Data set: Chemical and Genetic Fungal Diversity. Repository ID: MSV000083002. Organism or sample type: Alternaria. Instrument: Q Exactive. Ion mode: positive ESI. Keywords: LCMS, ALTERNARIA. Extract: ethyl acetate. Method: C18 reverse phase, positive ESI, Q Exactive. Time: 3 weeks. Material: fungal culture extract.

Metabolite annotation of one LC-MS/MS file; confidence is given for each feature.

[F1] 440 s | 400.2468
Dominant (over 70%): [201.1632 [C15H21+ loss of C9H13NO4]]
Major (30 to 70%): [196.0964 [C10H14NO3+],400.2467 [precursor]]
Minor (10 to 30%): [81.0697 [C6H9+],84.0442 [C4H6NO+],105.0697 [C8H9+],107.0853 [C8H11+],145.1008 [C11H13+],152.0338 [C7H6NO3+],159.1164 [C12H15+],178.0858 [C10H12NO2+],188.0549,382.2364 [C24H32NO3+ loss of H2O]]
Trace (up to 10%): [79.0541 [C6H7+],93.0696 [C7H9+],95.0853 [C7H11+],109.1009 [C8H13+],119.0853 [C9H11+],121.1009 [C9H13+],131.0852 [C10H11+],133.1008 [C10H13+],144.0652,152.0700 [C8H10NO2+],156.0650 [C7H10NO3+],163.1476 [C12H19+],173.1320 [C13H17+],182.0808 [C9H12NO3+],200.0913,202.1667,229.1944,231.2101,239.1788,302.1741 [C18H24NO3+ loss of C6H10O],332.1847 [C19H26NO4+ loss of C5H8],356.2211,372.2526]
-> [M+H]+, C24H33NO4, CC=CC=CC1C=CC2CC(C)CCC2C1(C)C(O)=C1C(=O)C(C(C)O)N=C1O, Altersetin [level 2] Ambiguous: CC=CC=CC1C=CC2CC(C)CCC2C1(C)C(=O)c1c(O)[nH]c(C(C)O)c1O fits too.

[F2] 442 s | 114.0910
Dominant (over 70%): [114.0910 [precursor]]
Minor (10 to 30%): [69.0334 [C4H5O+ loss of C2H7N]]
Trace (up to 10%): [55.0544 [C4H7+ loss of C2H5NO],58.0289 [C2H4NO+ loss of C4H8],67.0291,67.0542 [C5H7+ loss of CH5NO],68.0494 [C4H6N+ loss of C2H6O],69.0698 [C5H9+ loss of CH3NO],70.0286,70.0367,70.0649 [C4H8N+ loss of C2H4O],71.0854 [C5H11+ loss of HNCO],72.0443 [C3H6NO+ loss of C3H6],72.0807 [C4H10N+ loss of C2H2O],79.0540 [C6H7+ loss of H2O + NH3],86.0597 [C4H8NO+ loss of C2H4],86.0962 [C5H12N+ loss of CO],96.0806 [C6H10N+ loss of H2O],97.0647 [C6H9O+ loss of NH3]]
-> Composition C6H12NO+; not identified further.

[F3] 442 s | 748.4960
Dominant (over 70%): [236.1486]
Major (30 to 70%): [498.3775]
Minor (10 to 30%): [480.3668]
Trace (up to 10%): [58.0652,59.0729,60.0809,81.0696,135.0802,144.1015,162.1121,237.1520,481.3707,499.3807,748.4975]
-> No annotation.
